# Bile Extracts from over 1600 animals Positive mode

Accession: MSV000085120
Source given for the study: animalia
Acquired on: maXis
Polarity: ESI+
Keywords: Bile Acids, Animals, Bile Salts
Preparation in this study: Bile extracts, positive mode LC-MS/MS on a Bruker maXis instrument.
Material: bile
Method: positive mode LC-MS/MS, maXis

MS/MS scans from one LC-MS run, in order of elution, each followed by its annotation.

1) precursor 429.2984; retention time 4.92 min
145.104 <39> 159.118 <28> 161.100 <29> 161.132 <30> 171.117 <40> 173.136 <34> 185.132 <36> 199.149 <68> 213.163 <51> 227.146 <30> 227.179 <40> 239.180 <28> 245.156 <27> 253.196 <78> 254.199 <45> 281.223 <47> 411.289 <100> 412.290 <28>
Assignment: The ion is C27H41O4+. Likely class: Steroids and steroid derivatives. Confidence 1.00.
Possible structures for C27H44O6 [M+H-2H2O]+ (probability): CC(CC=CC(CO)C(=O)O)C1CCC2C3C(O)CC4CC(O)CCC4(C)C3CC(O)C12C, p=7%; CC(C=CC(O)C(C)C(=O)O)C1CCC2C3C(O)CC4CC(O)CCC4(C)C3CC(O)C12C (in silico), p=4%; something else, p=89%
Annotated peaks: m/z 411.289 C27H39O3+ (H2O lost); m/z 253.196 C19H25+ (C8H16O4 lost); m/z 245.156 C16H21O2+ (C11H20O2 lost); m/z 239.180 C18H23+ (C9H18O4 lost); m/z 227.179 C17H23+; m/z 213.163 C16H21+; m/z 199.149 C15H19+; m/z 185.132 C14H17+; m/z 171.117 C13H15+; m/z 161.132 C12H17+; m/z 159.118 C12H15+

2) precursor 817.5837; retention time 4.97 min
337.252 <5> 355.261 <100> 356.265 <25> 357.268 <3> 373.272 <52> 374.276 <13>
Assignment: The ion is C48H81O10+. Likely class: Steroids and steroid derivatives. Confidence 1.00.
Possible structures for C24H40O5 [2M+H]+ (probability): cholic acid, CC(CCC(=O)O)C1CCC2C3C(O)CC4CC(O)CCC4(C)C3CC(O)C12C, p=30%; something else, p=70%
Annotated peaks: m/z 373.272 C24H37O3+; m/z 355.261 C24H35O2+; m/z 337.252 C24H33O+

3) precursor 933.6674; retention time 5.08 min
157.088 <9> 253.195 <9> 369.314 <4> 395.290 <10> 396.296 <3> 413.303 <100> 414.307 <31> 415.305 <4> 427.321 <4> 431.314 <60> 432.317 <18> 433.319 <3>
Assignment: The ion is C54H93O12+. Likely class: Steroids and steroid derivatives. Confidence 0.99.
Possible structures for C27H46O6 [2M+H]+ (probability): CC(CCC(O)C(C)C(=O)O)C1CCC2C3C(O)CC4CC(O)CCC4(C)C3CC(O)C12C, p=30%; CC(CCCC(C)(O)C(=O)O)C1CCC2C3C(O)CC4CC(O)CCC4(C)C3CC(O)C12C, p=8%; CC(CCCC(CO)C(=O)O)C1CCC2C3C(O)CC4CC(O)CCC4(C)C3CC(O)C12C, p=6%; CC(CCCC(C)C1C(O)CC2C3C(O)CC4CC(O)CCC4(C)C3CC(O)C21C)C(=O)O, p=4%; something else, p=52%
Annotated peaks: m/z 431.314 C27H43O4+; m/z 413.303 C27H41O3+; m/z 395.290 C27H39O2+; m/z 369.314 C26H41O+; m/z 253.195 C19H25+

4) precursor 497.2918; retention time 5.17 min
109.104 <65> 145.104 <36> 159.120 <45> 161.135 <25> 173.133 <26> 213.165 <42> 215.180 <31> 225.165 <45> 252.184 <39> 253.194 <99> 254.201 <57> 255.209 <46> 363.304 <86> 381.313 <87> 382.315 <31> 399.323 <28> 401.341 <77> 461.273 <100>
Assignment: The ion is C27H45O6S+. Another ion of the same compound would help confirm this. Confidence 0.93.
Annotated peaks: m/z 461.273 C27H41O4S+ (2 H2O lost); m/z 401.341 C27H45O2+ (O4S lost); m/z 399.323 C27H43O2+ (H2O4S lost); m/z 255.209 C19H27+; m/z 253.194 C19H25+; m/z 215.180 C16H23+; m/z 173.133 C13H17+; m/z 161.135 C9H21S+; m/z 159.120 C9H19S+; m/z 145.104 C8H17S+

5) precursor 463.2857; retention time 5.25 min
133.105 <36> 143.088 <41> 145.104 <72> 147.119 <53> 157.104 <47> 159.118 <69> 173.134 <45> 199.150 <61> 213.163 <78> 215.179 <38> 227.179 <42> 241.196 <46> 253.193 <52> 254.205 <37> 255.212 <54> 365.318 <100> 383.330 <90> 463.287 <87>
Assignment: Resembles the [M+H-2H2O]+ spectrum of CARP toxin (CC(CCCC(CO)COS(=O)(=O)O)C1CCC2C3C(O)CC4CC(O)CCC4(C)C3CC(O)C12C, m/z 497.2931); the precursor differs by -H2O2. (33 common, 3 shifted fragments) Ion formula C27H43O4S+. The scaffold is a hypothesis.
Annotated peaks: m/z 463.287 C27H43O4S+ precursor; m/z 383.330 C27H43O+ (SO3 lost); m/z 365.318 C27H41+ (H2O4S lost); m/z 253.193 C19H25+; m/z 227.179 C17H23+; m/z 215.179 C16H23+; m/z 213.163 C16H21+; m/z 173.134 C13H17+; m/z 159.118 C12H15+; m/z 157.104 C9H17S+; m/z 147.119 C8H19S+; m/z 145.104 C8H17S+; m/z 143.088 C8H15S+; m/z 133.105 C7H17S+

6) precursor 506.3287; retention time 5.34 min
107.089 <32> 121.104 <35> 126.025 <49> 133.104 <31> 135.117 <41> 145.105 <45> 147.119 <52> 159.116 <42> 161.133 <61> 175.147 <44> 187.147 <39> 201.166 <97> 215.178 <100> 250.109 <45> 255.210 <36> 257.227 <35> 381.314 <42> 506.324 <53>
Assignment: The ion is C29H48NO4S+. Likely class: Steroids and steroid derivatives. Confidence 1.00.
Annotated peaks: m/z 506.324 C29H48NO4S+ precursor; m/z 381.314 C27H41O+ (C2H7NO3S lost); m/z 255.210 C19H27+; m/z 250.109 C10H20NO4S+; m/z 215.178 C16H23+; m/z 201.166 C12H25S+; m/z 187.147 C14H19+; m/z 175.147 C13H19+; m/z 161.133 C12H17+; m/z 159.116 C12H15+; m/z 147.119 C8H19S+; m/z 145.105 C8H17S+; m/z 135.117 C10H15+; m/z 133.104 C7H17S+

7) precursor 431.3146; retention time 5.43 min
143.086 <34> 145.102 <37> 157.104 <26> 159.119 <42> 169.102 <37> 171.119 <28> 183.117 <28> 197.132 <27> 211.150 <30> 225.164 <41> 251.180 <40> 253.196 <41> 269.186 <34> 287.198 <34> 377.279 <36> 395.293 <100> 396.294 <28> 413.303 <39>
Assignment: The ion is C27H43O4+. Confidence 1.00.
Annotated peaks: m/z 413.303 C27H41O3+ (H2O lost); m/z 395.293 C27H39O2+ (2 H2O lost); m/z 287.198 C19H27O2+ (C8H16O2 lost); m/z 253.196 C19H25+ (C8H18O4 lost); m/z 225.164 C17H21+; m/z 211.150 C16H19+; m/z 197.132 C15H17+; m/z 183.117 C14H15+; m/z 169.102 C13H13+; m/z 145.102 C11H13+; m/z 143.086 C11H11+

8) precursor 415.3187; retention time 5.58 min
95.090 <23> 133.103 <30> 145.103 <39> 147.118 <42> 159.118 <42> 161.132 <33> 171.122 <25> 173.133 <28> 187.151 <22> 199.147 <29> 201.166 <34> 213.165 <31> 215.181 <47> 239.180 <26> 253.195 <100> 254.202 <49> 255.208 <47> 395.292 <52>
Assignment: The ion is C27H43O3+. Likely class: Steroids and steroid derivatives. Confidence 1.00.
Annotated peaks: m/z 255.208 C19H27+ (C8H16O3 lost); m/z 253.195 C19H25+ (C8H18O3 lost); m/z 239.180 C18H23+ (C9H20O3 lost); m/z 215.181 C16H23+; m/z 213.165 C16H21+; m/z 199.147 C15H19+; m/z 173.133 C13H17+; m/z 161.132 C12H17+; m/z 159.118 C12H15+; m/z 147.118 C11H15+

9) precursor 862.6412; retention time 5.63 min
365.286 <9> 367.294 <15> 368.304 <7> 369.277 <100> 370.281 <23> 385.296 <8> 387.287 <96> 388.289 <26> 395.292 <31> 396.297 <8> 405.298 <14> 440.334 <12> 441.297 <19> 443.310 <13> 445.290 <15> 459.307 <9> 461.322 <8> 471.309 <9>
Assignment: The ion is C50H88NO10+. Another ion of the same compound would help confirm this. Confidence 0.95.
Annotated peaks: m/z 471.309 C29H43O5+; m/z 441.297 C28H41O4+; m/z 405.298 C25H41O4+; m/z 395.292 C27H39O2+; m/z 387.287 C25H39O3+; m/z 385.296 C22H41O5+; m/z 369.277 C25H37O2+

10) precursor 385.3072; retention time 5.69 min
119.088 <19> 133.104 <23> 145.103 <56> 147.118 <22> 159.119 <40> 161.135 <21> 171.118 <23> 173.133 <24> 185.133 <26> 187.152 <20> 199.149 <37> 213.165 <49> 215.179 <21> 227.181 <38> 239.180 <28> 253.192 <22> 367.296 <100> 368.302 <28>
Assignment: The ion is C26H41O2+. Likely class: Steroids and steroid derivatives. Confidence 1.00.
Annotated peaks: m/z 367.296 C26H39O+ (H2O lost); m/z 253.192 C19H25+ (C7H16O2 lost); m/z 239.180 C18H23+ (C8H18O2 lost); m/z 227.181 C17H23+ (C9H18O2 lost); m/z 215.179 C16H23+ (C10H18O2 lost); m/z 213.165 C16H21+ (C10H20O2 lost); m/z 199.149 C15H19+ (C11H22O2 lost); m/z 185.133 C14H17+; m/z 173.133 C13H17+; m/z 171.118 C13H15+; m/z 147.118 C11H15+

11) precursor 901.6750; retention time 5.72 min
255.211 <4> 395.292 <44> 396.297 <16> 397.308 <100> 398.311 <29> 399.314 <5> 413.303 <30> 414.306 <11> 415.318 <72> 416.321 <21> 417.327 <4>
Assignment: The ion is C54H93O10+. Likely class: Steroids and steroid derivatives. Confidence 0.98.
Possible structures for C27H46O5 [2M+H]+ (probability): trihydroxycholestanoic acid, CC(CCCC(C)C1CCC2C3C(O)CC4CC(O)CCC4(C)C3CC(O)C12C)C(=O)O, p=30%; CCC1C(O)C2C(CC(O)C3(C)C(C(C)CC(C)C(=O)O)CCC23)C2(C)CCC(O)CC12, p=6%; CC(CCCC(C)C1CC(O)C2C3C(O)CC4CC(O)CCC4(C)C3CCC12C)C(=O)O, p=4%; something else, p=60%
Annotated peaks: m/z 415.318 C27H43O3+; m/z 413.303 C27H41O3+; m/z 397.308 C27H41O2+; m/z 395.292 C27H39O2+

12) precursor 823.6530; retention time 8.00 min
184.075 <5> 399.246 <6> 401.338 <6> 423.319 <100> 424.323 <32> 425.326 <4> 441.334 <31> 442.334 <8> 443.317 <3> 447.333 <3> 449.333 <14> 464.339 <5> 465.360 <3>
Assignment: The ion is C54H88NaO4+. Likely class: Steroids and steroid derivatives. Confidence 0.94.
Annotated peaks: m/z 423.319 C27H44NaO2+
